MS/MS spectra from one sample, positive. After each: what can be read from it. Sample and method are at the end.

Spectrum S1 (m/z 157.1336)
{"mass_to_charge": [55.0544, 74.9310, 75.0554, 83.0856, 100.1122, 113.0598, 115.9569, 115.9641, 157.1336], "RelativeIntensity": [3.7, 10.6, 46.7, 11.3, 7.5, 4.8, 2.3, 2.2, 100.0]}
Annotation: Likely formula C8H16N2O ([M+H]+, ion C8H17N2O+). tR 317 s.
Possible structures for C8H16N2O [M+H]+ (probability): 1-cyclohexyl-3-methylurea, CNC(=O)NC1CCCCC1 (0.39) | other (0.61)
Fragment ions: 55.0544 C4H7+ | 75.0554 C2H7N2O+ | 83.0856 C6H11+ | 100.1122 C6H14N+ | 157.1336 C8H17N2O+ (precursor)

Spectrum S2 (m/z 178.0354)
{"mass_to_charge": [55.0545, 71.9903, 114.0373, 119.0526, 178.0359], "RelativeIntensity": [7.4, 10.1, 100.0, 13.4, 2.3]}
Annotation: [M+H]+ of C6H11NOS2: sulforaphane, C[S+]([O-])CCCCN=C=S, or an isomer much like it. Class: Sulfoxides. tR 318 s.
Possible structures for C6H11NOS2 [M+H]+ (probability): sulforaphane, C[S+]([O-])CCCCN=C=S (0.46) | other (0.54)
Fragment ions: 55.0545 C4H7+ | 71.9903 C2H2NS+ | 114.0373 C5H8NS+ | 119.0526 C5H11OS+ | 178.0359 C6H12NOS2+ (precursor)

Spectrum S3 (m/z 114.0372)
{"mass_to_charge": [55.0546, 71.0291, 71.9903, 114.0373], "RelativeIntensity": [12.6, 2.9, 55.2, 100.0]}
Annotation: The ion is C5H8NS+. Possibly formed in the source. tR 319 s.
Fragment ions: 55.0546 C4H7+ | 71.9903 C2H2NS+ | 114.0373 C5H8NS+ (precursor)

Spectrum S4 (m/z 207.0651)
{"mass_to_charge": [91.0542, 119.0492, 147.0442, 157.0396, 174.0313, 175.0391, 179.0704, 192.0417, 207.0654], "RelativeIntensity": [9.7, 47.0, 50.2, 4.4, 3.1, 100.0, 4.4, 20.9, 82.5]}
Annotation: The ion is C11H11O4+. Class: Cinnamic acids and derivatives. tR 321 s.
Fragment ions: 91.0542 C7H7+ | 119.0492 C8H7O+ | 147.0442 C9H7O2+ | 175.0391 C10H7O3+ | 179.0704 C10H11O3+ | 192.0417 C10H8O4+• | 207.0654 C11H11O4+ (precursor)

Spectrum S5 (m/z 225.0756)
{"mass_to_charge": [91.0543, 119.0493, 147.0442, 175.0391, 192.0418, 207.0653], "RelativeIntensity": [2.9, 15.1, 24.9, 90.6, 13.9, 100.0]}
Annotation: [M+H]+ of Sinapic acid (C11H12O5); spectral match. C(=O)(O)C=Cc1cc(OC)c(O)c(OC)c1 No standard was run, so an isomer is possible. tR 321 s.
Fragment ions: 91.0543 C7H7+ benzyl/tropylium | 119.0493 C8H7O+ | 147.0442 C9H7O2+ coumaroyl acylium | 175.0391 C10H7O3+ | 192.0418 C10H8O4+• | 207.0653 C11H11O4+

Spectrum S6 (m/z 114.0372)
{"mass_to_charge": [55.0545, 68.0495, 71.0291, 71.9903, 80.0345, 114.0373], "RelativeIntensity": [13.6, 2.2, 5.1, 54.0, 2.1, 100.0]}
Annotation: The ion is C5H8NS+. Class: Isothiocyanates. Possibly formed in the source. tR 321 s.
Fragment ions: 55.0545 C4H7+ | 68.0495 C4H6N+ | 71.9903 C2H2NS+ | 114.0373 C5H8NS+ (precursor)

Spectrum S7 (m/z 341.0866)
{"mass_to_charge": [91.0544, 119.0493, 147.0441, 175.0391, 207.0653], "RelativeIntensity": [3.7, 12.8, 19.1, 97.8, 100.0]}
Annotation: [M+H]+ of C15H16O9. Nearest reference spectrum Sinapoyl malate, COc1cc(C=CC(=O)OC(CC(=O)O)C(=O)O)cc(OC)c1O; the fit is partial, so an isomer is as likely. (Phenylpropanoids and polyketides / Cinnamic acids and derivatives). tR 323 s.
Fragment ions: 91.0544 C7H7+ | 119.0493 C8H7O+ | 147.0441 C9H7O2+ | 175.0391 C10H7O3+ | 207.0653 C11H11O4+

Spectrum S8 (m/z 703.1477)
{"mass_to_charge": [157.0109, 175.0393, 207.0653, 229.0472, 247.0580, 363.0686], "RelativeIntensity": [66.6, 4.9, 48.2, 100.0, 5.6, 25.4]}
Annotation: The ion is C30H32NaO18+. Class: Cinnamic acids and derivatives. tR 323 s.
Possible structures for C15H16O9 [2M+Na]+ (probability): Sinapoyl malate, COc1cc(C=CC(=O)OC(CC(=O)O)C(=O)O)cc(OC)c1O (0.30) | other (0.70)
Fragment ions: 157.0109 C4H6NaO5+ | 175.0393 C10H7O3+ | 207.0653 C11H11O4+ | 229.0472 C11H10NaO4+ | 247.0580 C11H12NaO5+ | 363.0686 C15H16NaO9+

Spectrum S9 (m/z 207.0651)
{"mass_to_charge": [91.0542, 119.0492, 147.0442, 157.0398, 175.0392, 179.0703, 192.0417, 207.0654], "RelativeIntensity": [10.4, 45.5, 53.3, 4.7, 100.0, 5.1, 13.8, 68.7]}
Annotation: The ion is C11H11O4+. Class: Cinnamic acids and derivatives. tR 323 s.
Fragment ions: 91.0542 C7H7+ | 119.0492 C8H7O+ | 147.0442 C9H7O2+ | 175.0392 C10H7O3+ | 179.0703 C10H11O3+ | 192.0417 C10H8O4+• | 207.0654 C11H11O4+ (precursor)

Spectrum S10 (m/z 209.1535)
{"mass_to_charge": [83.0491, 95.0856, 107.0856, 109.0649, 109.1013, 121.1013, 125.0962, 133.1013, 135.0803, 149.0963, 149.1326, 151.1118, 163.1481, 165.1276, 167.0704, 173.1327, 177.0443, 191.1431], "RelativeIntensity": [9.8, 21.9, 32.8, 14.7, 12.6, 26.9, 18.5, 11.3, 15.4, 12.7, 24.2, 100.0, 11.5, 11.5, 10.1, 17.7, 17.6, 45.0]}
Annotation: Likely formula C13H20O2 ([M+H]+, ion C13H21O2+). tR 324 s.
Possible structures for C13H20O2 [M+H]+ (probability): CC(=O)C=CC12OC1(C)CCCC2(C)C (0.11) | 3,3,5-trimethyl-4-[(E)-3-oxobut-1-enyl]cyclohexan-1-one, CC(=O)C=CC1C(C)CC(=O)CC1(C)C (0.06) | other (0.83)
Fragment ions: 83.0491 C5H7O+ | 95.0856 C7H11+ | 107.0856 C8H11+ | 109.0649 C7H9O+ | 109.1013 C8H13+ | 121.1013 C9H13+ | 125.0962 C8H13O+ | 133.1013 C10H13+ | 135.0803 C9H11O+ | 149.0963 C10H13O+ | 149.1326 C11H17+ | 151.1118 C10H15O+ | 163.1481 C12H19+ | 165.1276 C11H17O+ | 173.1327 C13H17+ | 191.1431 C13H19O+

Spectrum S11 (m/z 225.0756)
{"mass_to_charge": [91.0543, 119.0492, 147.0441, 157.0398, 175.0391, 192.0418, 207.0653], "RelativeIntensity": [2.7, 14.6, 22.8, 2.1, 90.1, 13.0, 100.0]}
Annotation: C11H12O5, seen as [M+H]+. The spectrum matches Sinapic acid, OC(=O)C=Cc1cc(OC)c(O)c(OC)c1 (MSI level 2). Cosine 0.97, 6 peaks. tR 324 s.
Fragment ions: 91.0543 C7H7+ benzyl/tropylium | 119.0492 C8H7O+ | 147.0441 C9H7O2+ coumaroyl acylium | 175.0391 C10H7O3+ | 192.0418 C10H8O4+• | 207.0653 C11H11O4+

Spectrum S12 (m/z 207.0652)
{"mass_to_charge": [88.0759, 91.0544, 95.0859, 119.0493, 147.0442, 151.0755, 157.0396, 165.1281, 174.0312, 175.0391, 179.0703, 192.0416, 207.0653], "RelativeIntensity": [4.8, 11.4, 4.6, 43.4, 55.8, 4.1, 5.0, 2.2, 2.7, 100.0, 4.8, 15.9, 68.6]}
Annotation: The ion is C11H11O4+. Class: Cinnamic acids and derivatives. tR 326 s.
Fragment ions: 91.0544 C7H7+ | 119.0493 C8H7O+ | 147.0442 C9H7O2+ | 151.0755 C9H11O2+ | 175.0391 C10H7O3+ | 179.0703 C10H11O3+ | 192.0416 C10H8O4+• | 207.0653 C11H11O4+ (precursor)

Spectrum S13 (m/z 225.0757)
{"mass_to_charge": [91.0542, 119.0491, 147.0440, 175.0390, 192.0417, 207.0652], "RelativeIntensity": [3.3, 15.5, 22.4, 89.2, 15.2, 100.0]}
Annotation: [M+H]+ of Sinapic acid (C11H12O5); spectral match. COc1cc(C=CC(=O)O)cc(OC)c1O. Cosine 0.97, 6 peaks. tR 326 s.
Fragment ions: 91.0542 C7H7+ benzyl/tropylium | 119.0491 C8H7O+ | 147.0440 C9H7O2+ coumaroyl acylium | 175.0390 C10H7O3+ | 192.0417 C10H8O4+• | 207.0652 C11H11O4+

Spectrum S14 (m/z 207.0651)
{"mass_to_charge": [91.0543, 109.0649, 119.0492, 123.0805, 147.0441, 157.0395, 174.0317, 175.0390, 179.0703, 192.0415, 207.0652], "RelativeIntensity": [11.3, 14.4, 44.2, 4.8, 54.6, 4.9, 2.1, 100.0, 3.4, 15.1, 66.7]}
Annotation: The ion is C11H11O4+. Class: Cinnamic acids and derivatives. tR 329 s.
Fragment ions: 91.0543 C7H7+ | 109.0649 C7H9O+ | 119.0492 C8H7O+ | 123.0805 C8H11O+ | 147.0441 C9H7O2+ | 175.0390 C10H7O3+ | 192.0415 C10H8O4+• | 207.0652 C11H11O4+ (precursor)

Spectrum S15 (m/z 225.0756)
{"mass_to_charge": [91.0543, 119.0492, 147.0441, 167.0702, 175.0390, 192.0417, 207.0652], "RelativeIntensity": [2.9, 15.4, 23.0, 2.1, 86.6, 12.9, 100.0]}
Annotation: Putatively Sinapic acid (C11H12O5, [M+H]+): COc1cc(C=CC(=O)O)cc(OC)c1O No standard was run, so an isomer is possible. (Phenylpropanoids and polyketides > Cinnamic acids and derivatives). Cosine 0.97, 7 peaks. tR 329 s.
Fragment ions: 91.0543 C7H7+ benzyl/tropylium | 119.0492 C8H7O+ | 147.0441 C9H7O2+ coumaroyl acylium | 175.0390 C10H7O3+ | 192.0417 C10H8O4+• | 207.0652 C11H11O4+

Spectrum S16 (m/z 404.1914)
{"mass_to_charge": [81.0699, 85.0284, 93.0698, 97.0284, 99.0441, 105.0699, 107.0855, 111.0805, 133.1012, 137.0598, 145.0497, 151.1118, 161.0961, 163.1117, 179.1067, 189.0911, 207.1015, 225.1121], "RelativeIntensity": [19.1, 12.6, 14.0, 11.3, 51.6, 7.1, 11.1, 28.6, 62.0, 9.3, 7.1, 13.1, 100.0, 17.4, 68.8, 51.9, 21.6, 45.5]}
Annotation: Likely formula C18H26O9 ([M+NH4]+, ion C18H30NO9+). tR 332 s.
Fragment ions: 81.0699 C6H9+ | 85.0284 C4H5O2+ | 93.0698 C7H9+ | 97.0284 C5H5O2+ | 99.0441 C5H7O2+ | 105.0699 C8H9+ | 107.0855 C8H11+ | 111.0805 C7H11O+ | 133.1012 C10H13+ | 137.0598 C8H9O2+ | 145.0497 C6H9O4+ | 151.1118 C10H15O+ | 161.0961 C11H13O+ | 163.1117 C11H15O+ | 179.1067 C11H15O2+ | 189.0911 C12H13O2+ | 207.1015 C12H15O3+ | 225.1121 C12H17O4+

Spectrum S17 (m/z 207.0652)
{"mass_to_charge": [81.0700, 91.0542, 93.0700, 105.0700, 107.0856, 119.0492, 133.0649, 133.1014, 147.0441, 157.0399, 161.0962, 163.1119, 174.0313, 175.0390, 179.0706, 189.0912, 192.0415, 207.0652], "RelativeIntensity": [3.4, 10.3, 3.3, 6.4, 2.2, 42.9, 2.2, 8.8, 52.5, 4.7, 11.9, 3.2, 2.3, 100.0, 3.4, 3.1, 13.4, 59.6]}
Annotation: The ion is C11H11O4+. Class: Cinnamic acids and derivatives. tR 332 s.
Fragment ions: 91.0542 C7H7+ | 105.0700 C8H9+ | 119.0492 C8H7O+ | 147.0441 C9H7O2+ | 175.0390 C10H7O3+ | 192.0415 C10H8O4+• | 207.0652 C11H11O4+ (precursor)

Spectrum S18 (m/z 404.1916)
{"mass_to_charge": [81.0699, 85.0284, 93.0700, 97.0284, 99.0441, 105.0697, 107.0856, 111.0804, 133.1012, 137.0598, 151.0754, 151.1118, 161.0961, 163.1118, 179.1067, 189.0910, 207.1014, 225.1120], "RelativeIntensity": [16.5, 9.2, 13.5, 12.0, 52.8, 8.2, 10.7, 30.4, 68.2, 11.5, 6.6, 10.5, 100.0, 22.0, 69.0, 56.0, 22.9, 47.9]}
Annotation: Likely formula C18H26O9 ([M+NH4]+, ion C18H30NO9+). tR 335 s.
Fragment ions: 81.0699 C6H9+ | 85.0284 C4H5O2+ | 93.0700 C7H9+ | 97.0284 C5H5O2+ | 99.0441 C5H7O2+ | 105.0697 C8H9+ | 107.0856 C8H11+ | 111.0804 C7H11O+ | 133.1012 C10H13+ | 137.0598 C8H9O2+ | 151.0754 C9H11O2+ | 151.1118 C10H15O+ | 161.0961 C11H13O+ | 163.1118 C11H15O+ | 179.1067 C11H15O2+ | 189.0910 C12H13O2+ | 207.1014 C12H15O3+ | 225.1120 C12H17O4+

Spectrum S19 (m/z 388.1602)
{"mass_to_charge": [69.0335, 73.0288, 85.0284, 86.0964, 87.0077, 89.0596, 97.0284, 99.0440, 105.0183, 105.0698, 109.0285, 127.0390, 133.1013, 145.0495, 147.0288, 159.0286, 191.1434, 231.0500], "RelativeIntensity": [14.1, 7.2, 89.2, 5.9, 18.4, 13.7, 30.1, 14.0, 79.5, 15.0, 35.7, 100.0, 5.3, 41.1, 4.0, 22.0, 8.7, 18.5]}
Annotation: The ion is C17H26NO9+. Class: Organooxygen compounds. tR 335 s.
Fragment ions: 69.0335 C4H5O+ | 73.0288 C3H5O2+ | 85.0284 C4H5O2+ | 87.0077 C3H3O3+ | 89.0596 C4H9O2+ | 97.0284 C5H5O2+ | 99.0440 C5H7O2+ | 105.0183 C3H5O4+ | 105.0698 C8H9+ | 109.0285 C6H5O2+ | 127.0390 C6H7O3+ | 133.1013 C10H13+ | 145.0495 C6H9O4+ | 147.0288 C5H7O5+ | 159.0286 C6H7O5+ | 191.1434 C13H19O+ | 231.0500 C9H11O7+

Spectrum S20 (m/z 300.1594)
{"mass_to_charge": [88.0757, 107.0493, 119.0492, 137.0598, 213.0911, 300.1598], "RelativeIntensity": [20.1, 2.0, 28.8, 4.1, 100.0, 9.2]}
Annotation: Likely formula C18H21NO3 ([M+H]+, ion C18H22NO3+). tR 338 s.
Fragment ions: 88.0757 C4H10NO+ | 119.0492 C8H7O+ | 137.0598 C8H9O2+ | 213.0911 C14H13O2+ | 300.1598 C18H22NO3+ (precursor)

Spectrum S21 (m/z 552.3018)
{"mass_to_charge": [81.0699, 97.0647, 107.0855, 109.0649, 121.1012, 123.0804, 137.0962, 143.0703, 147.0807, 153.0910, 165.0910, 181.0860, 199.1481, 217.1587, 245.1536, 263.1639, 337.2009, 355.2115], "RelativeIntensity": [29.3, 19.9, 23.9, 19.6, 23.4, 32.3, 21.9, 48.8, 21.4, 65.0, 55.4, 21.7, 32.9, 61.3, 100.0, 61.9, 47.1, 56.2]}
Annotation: Likely formula C25H42O12 ([M+NH4]+, ion C25H46NO12+). tR 339 s.
Fragment ions: 81.0699 C6H9+ | 97.0647 C6H9O+ | 107.0855 C8H11+ | 109.0649 C7H9O+ | 121.1012 C9H13+ | 123.0804 C8H11O+ | 137.0962 C9H13O+ | 143.0703 C7H11O3+ | 147.0807 C10H11O+ | 153.0910 C9H13O2+ | 165.0910 C10H13O2+ | 181.0860 C10H13O3+ | 199.1481 C15H19+ | 217.1587 C15H21O+ | 245.1536 C16H21O2+ | 263.1639 C16H23O3+ | 355.2115 C19H31O6+

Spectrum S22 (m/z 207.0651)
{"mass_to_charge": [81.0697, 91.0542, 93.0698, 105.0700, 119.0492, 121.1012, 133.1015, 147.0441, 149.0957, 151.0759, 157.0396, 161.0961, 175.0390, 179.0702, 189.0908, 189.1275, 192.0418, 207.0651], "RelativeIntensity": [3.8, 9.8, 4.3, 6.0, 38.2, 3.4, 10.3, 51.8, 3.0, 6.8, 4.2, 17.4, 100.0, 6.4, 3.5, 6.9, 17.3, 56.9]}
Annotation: The ion is C11H11O4+. Class: Cinnamic acids and derivatives. tR 340 s.
Fragment ions: 91.0542 C7H7+ | 93.0698 C7H9+ | 105.0700 C8H9+ | 119.0492 C8H7O+ | 147.0441 C9H7O2+ | 151.0759 C9H11O2+ | 175.0390 C10H7O3+ | 179.0702 C10H11O3+ | 192.0418 C10H8O4+• | 207.0651 C11H11O4+ (precursor)

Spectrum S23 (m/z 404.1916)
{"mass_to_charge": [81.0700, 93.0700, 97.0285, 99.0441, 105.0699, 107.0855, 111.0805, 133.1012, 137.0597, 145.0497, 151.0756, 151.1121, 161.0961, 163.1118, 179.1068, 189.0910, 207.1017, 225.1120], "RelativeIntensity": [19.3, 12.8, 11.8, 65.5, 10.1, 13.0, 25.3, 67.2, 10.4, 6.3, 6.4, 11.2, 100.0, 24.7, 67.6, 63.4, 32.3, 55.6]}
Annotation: Likely formula C18H26O9 ([M+NH4]+, ion C18H30NO9+). tR 341 s.
Fragment ions: 81.0700 C6H9+ | 93.0700 C7H9+ | 97.0285 C5H5O2+ | 99.0441 C5H7O2+ | 105.0699 C8H9+ | 107.0855 C8H11+ | 111.0805 C7H11O+ | 133.1012 C10H13+ | 137.0597 C8H9O2+ | 145.0497 C6H9O4+ | 151.0756 C9H11O2+ | 151.1121 C10H15O+ | 161.0961 C11H13O+ | 163.1118 C11H15O+ | 179.1068 C11H15O2+ | 189.0910 C12H13O2+ | 207.1017 C12H15O3+ | 225.1120 C12H17O4+

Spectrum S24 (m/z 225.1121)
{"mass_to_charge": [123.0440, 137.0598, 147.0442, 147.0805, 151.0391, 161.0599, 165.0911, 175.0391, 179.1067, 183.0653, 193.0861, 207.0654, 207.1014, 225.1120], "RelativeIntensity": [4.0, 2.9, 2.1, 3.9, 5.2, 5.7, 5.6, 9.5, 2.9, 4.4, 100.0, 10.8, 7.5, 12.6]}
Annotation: The ion is C12H17O4+. tR 342 s.
Fragment ions: 123.0440 C7H7O2+ | 151.0391 C8H7O3+ | 161.0599 C10H9O2+ | 165.0911 C10H13O2+ | 183.0653 C9H11O4+ | 193.0861 C11H13O3+ | 207.1014 C12H15O3+ | 225.1120 C12H17O4+ (precursor)

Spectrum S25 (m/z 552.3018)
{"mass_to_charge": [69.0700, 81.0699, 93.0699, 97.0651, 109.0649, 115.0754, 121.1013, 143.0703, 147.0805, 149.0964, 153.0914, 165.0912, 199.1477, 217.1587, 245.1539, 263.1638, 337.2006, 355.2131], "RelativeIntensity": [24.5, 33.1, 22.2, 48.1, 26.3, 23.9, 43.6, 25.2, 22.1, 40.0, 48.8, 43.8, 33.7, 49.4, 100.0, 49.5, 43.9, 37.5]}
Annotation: Likely formula C25H42O12 ([M+NH4]+, ion C25H46NO12+). tR 342 s.
Fragment ions: 69.0700 C5H9+ | 81.0699 C6H9+ | 93.0699 C7H9+ | 97.0651 C6H9O+ | 109.0649 C7H9O+ | 115.0754 C6H11O2+ | 121.1013 C9H13+ | 143.0703 C7H11O3+ | 147.0805 C10H11O+ | 149.0964 C10H13O+ | 153.0914 C9H13O2+ | 165.0912 C10H13O2+ | 199.1477 C15H19+ | 217.1587 C15H21O+ | 245.1539 C16H21O2+ | 263.1638 C16H23O3+

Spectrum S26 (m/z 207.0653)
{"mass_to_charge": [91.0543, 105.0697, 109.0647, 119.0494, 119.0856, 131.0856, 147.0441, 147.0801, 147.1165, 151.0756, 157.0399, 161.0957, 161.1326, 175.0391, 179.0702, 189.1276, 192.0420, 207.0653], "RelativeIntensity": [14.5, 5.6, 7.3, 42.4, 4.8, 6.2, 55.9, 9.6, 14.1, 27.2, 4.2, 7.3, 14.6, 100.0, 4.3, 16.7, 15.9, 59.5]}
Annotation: The ion is C11H11O4+. Class: Cinnamic acids and derivatives. tR 344 s.
Fragment ions: 91.0543 C7H7+ | 105.0697 C8H9+ | 109.0647 C7H9O+ | 119.0494 C8H7O+ | 119.0856 C9H11+ | 147.0441 C9H7O2+ | 151.0756 C9H11O2+ | 175.0391 C10H7O3+ | 179.0702 C10H11O3+ | 192.0420 C10H8O4+• | 207.0653 C11H11O4+ (precursor)

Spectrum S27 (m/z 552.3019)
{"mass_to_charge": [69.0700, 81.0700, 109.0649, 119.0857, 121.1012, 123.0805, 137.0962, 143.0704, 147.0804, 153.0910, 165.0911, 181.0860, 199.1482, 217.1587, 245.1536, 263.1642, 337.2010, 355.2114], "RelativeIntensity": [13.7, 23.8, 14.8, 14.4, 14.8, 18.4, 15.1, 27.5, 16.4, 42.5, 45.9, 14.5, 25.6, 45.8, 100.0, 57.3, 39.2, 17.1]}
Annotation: Likely formula C25H42O12 ([M+NH4]+, ion C25H46NO12+). tR 345 s.
Fragment ions: 69.0700 C5H9+ | 81.0700 C6H9+ | 109.0649 C7H9O+ | 119.0857 C9H11+ | 121.1012 C9H13+ | 123.0805 C8H11O+ | 137.0962 C9H13O+ | 143.0704 C7H11O3+ | 147.0804 C10H11O+ | 153.0910 C9H13O2+ | 165.0911 C10H13O2+ | 181.0860 C10H13O3+ | 199.1482 C15H19+ | 217.1587 C15H21O+ | 245.1536 C16H21O2+ | 263.1642 C16H23O3+ | 355.2114 C19H31O6+

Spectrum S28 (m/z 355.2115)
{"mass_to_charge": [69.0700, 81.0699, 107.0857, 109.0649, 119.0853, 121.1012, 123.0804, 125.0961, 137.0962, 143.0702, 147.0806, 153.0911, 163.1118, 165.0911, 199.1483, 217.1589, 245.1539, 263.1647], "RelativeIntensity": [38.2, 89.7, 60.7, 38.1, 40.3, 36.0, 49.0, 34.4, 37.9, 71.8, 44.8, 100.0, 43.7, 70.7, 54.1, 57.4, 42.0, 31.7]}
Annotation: The ion is C19H31O6+. tR 346 s.
Fragment ions: 69.0700 C5H9+ | 81.0699 C6H9+ | 107.0857 C8H11+ | 109.0649 C7H9O+ | 119.0853 C9H11+ | 121.1012 C9H13+ | 123.0804 C8H11O+ | 125.0961 C8H13O+ | 137.0962 C9H13O+ | 143.0702 C7H11O3+ | 147.0806 C10H11O+ | 153.0911 C9H13O2+ | 163.1118 C11H15O+ | 165.0911 C10H13O2+ | 217.1589 C15H21O+ | 245.1539 C16H21O2+ | 263.1647 C16H23O3+

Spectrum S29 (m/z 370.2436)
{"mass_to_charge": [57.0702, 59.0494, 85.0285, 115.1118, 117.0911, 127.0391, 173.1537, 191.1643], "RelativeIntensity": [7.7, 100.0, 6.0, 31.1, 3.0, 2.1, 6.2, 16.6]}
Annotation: Likely formula C16H32O8 ([M+NH4]+, ion C16H36NO8+). Class: Organooxygen compounds. tR 347 s.
Possible structures for C16H32O8 [M+NH4]+ (probability): CCCCOCC(C)OCC(C)OC1OC(CO)C(O)C(O)C1O (in silico) (0.17) | other (0.83)
Fragment ions: 57.0702 C4H9+ | 59.0494 C3H7O+ | 85.0285 C4H5O2+ | 115.1118 C7H15O+ | 173.1537 C10H21O2+ | 191.1643 C10H23O3+

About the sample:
Organism or sample type: Arabidopsis thaliana
Acquired on: Q Exactive
Genotype: tt4-2 mutant expressing kava SPS1
Title: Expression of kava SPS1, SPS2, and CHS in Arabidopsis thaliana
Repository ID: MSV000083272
